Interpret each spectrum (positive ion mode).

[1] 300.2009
strong (>30%): 283.175 [C12H27O7+ (NH3 lost)]
medium (5-30%): 300.203 [precursor] 284.176 195.119 133.085 [C6H13O3+ (*CCOCCOCCO)] 89.059 [C4H9O2+ (*CCOCCO)]
Interpretation: [M+NH4]+ of C12H26O7: Hexaethylene glycol, OCCOCCOCCOCCOCCOCCO. Likely class: Organooxygen compounds. (p = 0.91). Observed at 2.2 min.
Candidates for C12H26O7 [M+NH4]+, with the chance of each: Hexaethylene glycol, OCCOCCOCCOCCOCCOCCO, p=0.91; none of these, p=0.09

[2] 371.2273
strong (>30%): 371.227 [precursor] 177.113 [C8H17O4+] 133.085 [C6H13O3+]
medium (5-30%): 312.223 284.185 283.166 239.162 221.138 [C10H21O5+] 198.109 160.077 134.092 133.841 90.066 89.060 [C4H9O2+]
Interpretation: Composition C16H35O9+; not identified further. (p = 0.94). Observed at 2.5 min.

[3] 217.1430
strong (>30%): 217.143 [precursor]
medium (5-30%): 199.132 [C11H19O3+ (H2O lost)] 171.137 [C10H19O2+ (CH2O2 lost)] 153.093 135.080 [C9H11O+ (C2H10O3 lost)] 125.096 [C8H13O+ (C3H8O3 lost)] 107.085 [C8H11+] 97.101 [C7H13+]
weak (<5%): 200.134 189.114 [C9H17O4+ (C2H4 lost)] 181.120 [C11H17O2+ (2 H2O lost)] 171.103 154.093 126.099
Interpretation: Ion C11H21O4+, likely [M+H]+ of C11H20O4; structure open. (p = 0.93). Observed at 4.4 min.
Candidates for C11H20O4 [M+H]+, with the chance of each: azelaic acid monoethyl ester, CCOC(=O)CCCCCCCC(=O)O, p=0.54; Undecanedioic acid, O=C(O)CCCCCCCCCC(=O)O, p=0.03; none of these, p=0.43

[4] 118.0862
strong (>30%): 118.087 [precursor]
medium (5-30%): 102.056 [C4H8NO2+ (CH4 lost)] 98.880 97.999
Interpretation: Composition C5H12NO2+; not identified further. (p = 1.00). Observed at 5.4 min.

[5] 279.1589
strong (>30%): 149.023 [C8H5O3+]
medium (5-30%): 279.160 [precursor] 205.085 [C12H13O3+ (C4H10O lost)]
weak (<5%): 167.034 [C8H7O4+] 150.025
Interpretation: Ion C16H23O4+, likely [M+H]+ of C16H22O4; structure open. Likely class: Benzene and substituted derivatives. (p = 0.98). Observed at 6.5 min.

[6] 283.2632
strong (>30%): 283.266 265.253 [C18H33O+ (H2O lost)] 247.241 [C18H31+ (2 H2O lost)] 153.128 [C10H17O+]
medium (5-30%): 213.179 195.173 [C13H23O+ (C5H12O lost)] 186.160 185.157 177.162 171.141 163.148 149.131 123.116 [C9H15+] 81.075
Interpretation: Composition C18H35O2+; not identified further. (p = 1.00). Observed at 8.0 min.

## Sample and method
Species: Homo sapiens
Acquired on: maXis
Material: skin swab, Face
Treatment: personal products before study
Method: C18 positive ESI, maXis Q-TOF
Clinical group: healthy
Time: week 0
Title: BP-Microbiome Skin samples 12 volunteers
